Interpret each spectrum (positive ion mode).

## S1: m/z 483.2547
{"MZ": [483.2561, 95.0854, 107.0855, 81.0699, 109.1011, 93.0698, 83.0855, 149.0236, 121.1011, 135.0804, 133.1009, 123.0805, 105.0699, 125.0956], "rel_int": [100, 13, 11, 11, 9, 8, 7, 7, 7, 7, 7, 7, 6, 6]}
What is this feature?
C23H40NaO9+; most likely C23H40O9 as [M+Na]+. No structure assigned. Another ion of the same compound would help confirm this. (p = 0.92). Elutes at 5.3 min.
Assigned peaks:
- m/z 483.2561 C23H40NaO9+ (precursor)
- m/z 149.0236 C8H5O3+
- m/z 109.1011 C8H13+
- m/z 107.0855 C8H11+
- m/z 105.0699 C8H9+
- m/z 95.0854 C7H11+
- m/z 93.0698 C7H9+
- m/z 83.0855 C6H11+
- m/z 81.0699 C6H9+

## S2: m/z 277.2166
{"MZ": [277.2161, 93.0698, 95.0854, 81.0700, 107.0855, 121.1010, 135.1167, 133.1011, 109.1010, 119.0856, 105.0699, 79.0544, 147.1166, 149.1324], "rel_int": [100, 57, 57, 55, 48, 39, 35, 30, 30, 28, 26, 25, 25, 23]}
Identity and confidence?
Ion formula C18H29O2+; adduct and structure open. May be an in-source fragment. (p = 1.00). Elutes at 5.3 min.
Assigned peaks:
- m/z 277.2161 C18H29O2+ (precursor)
- m/z 149.1324 C11H17+ (loss of C7H12O2)
- m/z 147.1166 C11H15+ (loss of C7H14O2)
- m/z 135.1167 C10H15+ (loss of C8H14O2)
- m/z 119.0856 C9H11+ (loss of C9H18O2)
- m/z 109.1010 C8H13+ (loss of C10H16O2)
- m/z 107.0855 C8H11+ (loss of C10H18O2)
- m/z 105.0699 C8H9+ (loss of C10H20O2)
- m/z 95.0854 C7H11+ (loss of C11H18O2)
- m/z 93.0698 C7H9+ (loss of C11H20O2)
- m/z 81.0700 C6H9+ (loss of C12H20O2)
- m/z 79.0544 C6H7+ (loss of C12H22O2)

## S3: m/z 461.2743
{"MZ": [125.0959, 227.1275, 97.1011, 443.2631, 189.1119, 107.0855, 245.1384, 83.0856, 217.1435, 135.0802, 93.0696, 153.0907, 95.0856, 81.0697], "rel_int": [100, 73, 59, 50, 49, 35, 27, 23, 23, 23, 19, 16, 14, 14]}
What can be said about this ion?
C23H41O9+; most likely C23H40O9 as [M+H]+. No structure assigned. Likely class: Glycerolipids. (p = 0.98). Elutes at 5.3 min.
Assigned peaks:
- m/z 443.2631 C23H39O8+ (loss of H2O)
- m/z 245.1384 C12H21O5+
- m/z 227.1275 C12H19O4+
- m/z 217.1435 C11H21O4+
- m/z 189.1119 C9H17O4+
- m/z 153.0907 C9H13O2+
- m/z 107.0855 C8H11+
- m/z 97.1011 C7H13+
- m/z 95.0856 C7H11+
- m/z 93.0696 C7H9+
- m/z 83.0856 C6H11+
- m/z 81.0697 C6H9+

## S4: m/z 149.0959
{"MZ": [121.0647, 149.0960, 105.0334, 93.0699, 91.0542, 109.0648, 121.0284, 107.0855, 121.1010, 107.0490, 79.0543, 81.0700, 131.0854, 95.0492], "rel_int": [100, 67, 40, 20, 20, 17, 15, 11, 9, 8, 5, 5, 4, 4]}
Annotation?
Ion formula C10H13O+; adduct and structure open. (p = 1.00). Elutes at 5.3 min.
Assigned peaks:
- m/z 149.0960 C10H13O+ (precursor)
- m/z 131.0854 C10H11+ (loss of H2O)
- m/z 121.0647 C8H9O+ (loss of C2H4)
- m/z 109.0648 C7H9O+ (loss of C3H4)
- m/z 107.0855 C8H11+ (loss of C2H2O)
- m/z 107.0490 C7H7O+ (loss of C3H6)
- m/z 105.0334 C7H5O+ (loss of C3H8)
- m/z 93.0699 C7H9+ (loss of C3H4O)
- m/z 91.0542 C7H7+ (loss of C3H6O)
- m/z 81.0700 C6H9+ (loss of C4H4O)
- m/z 79.0543 C6H7+ (loss of C4H6O)

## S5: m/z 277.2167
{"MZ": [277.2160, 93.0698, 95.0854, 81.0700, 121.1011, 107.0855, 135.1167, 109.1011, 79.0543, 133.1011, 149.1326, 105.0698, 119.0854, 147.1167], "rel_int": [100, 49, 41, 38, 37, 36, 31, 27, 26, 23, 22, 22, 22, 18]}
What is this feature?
Ion formula C18H29O2+; adduct and structure open. (p = 1.00). Elutes at 5.2 min.
Assigned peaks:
- m/z 277.2160 C18H29O2+ (precursor)
- m/z 149.1326 C11H17+ (loss of C7H12O2)
- m/z 147.1167 C11H15+ (loss of C7H14O2)
- m/z 135.1167 C10H15+ (loss of C8H14O2)
- m/z 119.0854 C9H11+ (loss of C9H18O2)
- m/z 109.1011 C8H13+ (loss of C10H16O2)
- m/z 107.0855 C8H11+ (loss of C10H18O2)
- m/z 105.0698 C8H9+ (loss of C10H20O2)
- m/z 95.0854 C7H11+ (loss of C11H18O2)
- m/z 93.0698 C7H9+ (loss of C11H20O2)
- m/z 81.0700 C6H9+ (loss of C12H20O2)
- m/z 79.0543 C6H7+ (loss of C12H22O2)

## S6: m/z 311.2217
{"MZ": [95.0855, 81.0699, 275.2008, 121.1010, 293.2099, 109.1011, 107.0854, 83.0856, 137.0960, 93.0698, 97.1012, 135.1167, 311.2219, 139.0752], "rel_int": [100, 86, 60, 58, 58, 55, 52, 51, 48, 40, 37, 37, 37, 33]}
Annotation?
Ion formula C18H31O4+; adduct and structure open. Likely class: Fatty Acyls. (p = 1.00). Elutes at 5.3 min.
Assigned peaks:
- m/z 311.2219 C18H31O4+ (precursor)
- m/z 293.2099 C18H29O3+ (loss of H2O)
- m/z 275.2008 C18H27O2+ (loss of 2 H2O)
- m/z 139.0752 C8H11O2+ (loss of C10H20O2)
- m/z 137.0960 C9H13O+ (loss of C9H18O3)
- m/z 135.1167 C10H15+ (loss of C8H16O4)
- m/z 109.1011 C8H13+
- m/z 107.0854 C8H11+
- m/z 97.1012 C7H13+
- m/z 95.0855 C7H11+
- m/z 93.0698 C7H9+
- m/z 83.0856 C6H11+
- m/z 81.0699 C6H9+

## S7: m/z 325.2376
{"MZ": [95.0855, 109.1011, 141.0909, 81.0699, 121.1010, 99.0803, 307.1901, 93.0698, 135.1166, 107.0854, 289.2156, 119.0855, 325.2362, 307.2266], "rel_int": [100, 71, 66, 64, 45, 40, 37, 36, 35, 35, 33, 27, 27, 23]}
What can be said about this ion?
Ion formula C19H33O4+; adduct and structure open. (p = 0.99). Elutes at 5.3 min.
Assigned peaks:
- m/z 325.2362 C19H33O4+ (precursor)
- m/z 307.2266 C19H31O3+ (loss of H2O)
- m/z 289.2156 C19H29O2+ (loss of 2 H2O)
- m/z 141.0909 C8H13O2+ (loss of C11H20O2)
- m/z 135.1166 C10H15+ (loss of C9H18O4)
- m/z 119.0855 C9H11+
- m/z 109.1011 C8H13+
- m/z 107.0854 C8H11+
- m/z 99.0803 C6H11O+
- m/z 95.0855 C7H11+
- m/z 93.0698 C7H9+
- m/z 81.0699 C6H9+

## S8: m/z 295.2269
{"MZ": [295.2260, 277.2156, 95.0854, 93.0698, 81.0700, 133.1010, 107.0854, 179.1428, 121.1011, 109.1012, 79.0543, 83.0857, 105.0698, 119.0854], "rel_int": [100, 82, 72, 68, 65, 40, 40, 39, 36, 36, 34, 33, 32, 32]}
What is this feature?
Ion formula C18H31O3+; adduct and structure open. (p = 1.00). Elutes at 5.3 min.
Assigned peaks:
- m/z 295.2260 C18H31O3+ (precursor)
- m/z 277.2156 C18H29O2+ (loss of H2O)
- m/z 179.1428 C12H19O+ (loss of C6H12O2)
- m/z 119.0854 C9H11+ (loss of C9H20O3)
- m/z 109.1012 C8H13+ (loss of C10H18O3)
- m/z 107.0854 C8H11+ (loss of C10H20O3)
- m/z 105.0698 C8H9+ (loss of C10H22O3)
- m/z 95.0854 C7H11+
- m/z 93.0698 C7H9+
- m/z 83.0857 C6H11+
- m/z 81.0700 C6H9+
- m/z 79.0543 C6H7+

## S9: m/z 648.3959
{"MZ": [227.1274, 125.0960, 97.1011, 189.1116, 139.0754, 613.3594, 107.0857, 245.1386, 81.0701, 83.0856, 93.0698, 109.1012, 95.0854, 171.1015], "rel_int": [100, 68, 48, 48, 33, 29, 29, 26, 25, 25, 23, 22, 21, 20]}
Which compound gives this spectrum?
C32H58NO12+; most likely C32H54O12 as [M+NH4]+. No structure assigned. (p = 0.90). Elutes at 5.3 min.
Assigned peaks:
- m/z 613.3594 C32H53O11+ (loss of H2O + NH3)
- m/z 245.1386 C12H21O5+
- m/z 227.1274 C12H19O4+
- m/z 189.1116 C9H17O4+
- m/z 171.1015 C9H15O3+
- m/z 139.0754 C8H11O2+
- m/z 109.1012 C8H13+
- m/z 107.0857 C8H11+
- m/z 97.1011 C7H13+
- m/z 95.0854 C7H11+
- m/z 93.0698 C7H9+
- m/z 83.0856 C6H11+
- m/z 81.0701 C6H9+

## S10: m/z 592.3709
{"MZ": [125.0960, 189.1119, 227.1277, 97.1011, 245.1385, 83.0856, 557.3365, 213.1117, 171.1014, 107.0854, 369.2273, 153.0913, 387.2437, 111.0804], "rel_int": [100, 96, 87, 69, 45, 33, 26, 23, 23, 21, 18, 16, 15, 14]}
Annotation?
C29H54NO11+; most likely C29H50O11 as [M+NH4]+. No structure assigned. (p = 0.96). Elutes at 5.3 min.
Assigned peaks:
- m/z 369.2273 C20H33O6+
- m/z 245.1385 C12H21O5+
- m/z 227.1277 C12H19O4+
- m/z 213.1117 C11H17O4+
- m/z 189.1119 C9H17O4+
- m/z 171.1014 C9H15O3+
- m/z 153.0913 C9H13O2+
- m/z 111.0804 C7H11O+
- m/z 107.0854 C8H11+
- m/z 97.1011 C7H13+
- m/z 83.0856 C6H11+

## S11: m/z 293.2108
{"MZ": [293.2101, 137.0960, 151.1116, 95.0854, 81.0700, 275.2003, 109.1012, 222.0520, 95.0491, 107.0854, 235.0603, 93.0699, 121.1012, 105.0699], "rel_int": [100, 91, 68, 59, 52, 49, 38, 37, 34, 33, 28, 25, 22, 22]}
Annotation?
Ion formula C18H29O3+; adduct and structure open. (p = 1.00). Elutes at 5.3 min.
Assigned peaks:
- m/z 293.2101 C18H29O3+ (precursor)
- m/z 275.2003 C18H27O2+ (loss of H2O)
- m/z 151.1116 C10H15O+ (loss of C8H14O2)
- m/z 137.0960 C9H13O+ (loss of C9H16O2)
- m/z 109.1012 C8H13+ (loss of C10H16O3)
- m/z 107.0854 C8H11+ (loss of C10H18O3)
- m/z 105.0699 C8H9+ (loss of C10H20O3)
- m/z 95.0854 C7H11+ (loss of C11H18O3)
- m/z 95.0491 C6H7O+ (loss of C12H22O2)
- m/z 93.0699 C7H9+
- m/z 81.0700 C6H9+

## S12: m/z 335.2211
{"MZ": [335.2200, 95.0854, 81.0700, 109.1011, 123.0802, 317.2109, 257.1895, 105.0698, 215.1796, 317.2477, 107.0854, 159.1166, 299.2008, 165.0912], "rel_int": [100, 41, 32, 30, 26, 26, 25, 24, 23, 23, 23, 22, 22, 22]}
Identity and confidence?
Ion formula C20H31O4+; adduct and structure open. (p = 0.99). Elutes at 5.3 min.
Assigned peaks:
- m/z 335.2200 C20H31O4+ (precursor)
- m/z 317.2109 C20H29O3+ (loss of H2O)
- m/z 299.2008 C20H27O2+ (loss of 2 H2O)
- m/z 257.1895 C18H25O+ (loss of C2H6O3)
- m/z 215.1796 C16H23+ (loss of C4H8O4)
- m/z 165.0912 C10H13O2+ (loss of C10H18O2)
- m/z 159.1166 C12H15+ (loss of C8H16O4)
- m/z 109.1011 C8H13+
- m/z 107.0854 C8H11+
- m/z 105.0698 C8H9+
- m/z 95.0854 C7H11+
- m/z 81.0700 C6H9+

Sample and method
Source given for the study: Homo sapiens
Mass spectrometer: Q Exactive
Preparation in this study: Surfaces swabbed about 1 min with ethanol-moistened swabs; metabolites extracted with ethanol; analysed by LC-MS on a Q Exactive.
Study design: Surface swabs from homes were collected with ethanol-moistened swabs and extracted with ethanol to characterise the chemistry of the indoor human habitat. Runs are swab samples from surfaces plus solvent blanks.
Material: surface swab
Setting: house
Extract: ethanol
Study: Homechem LCMS data
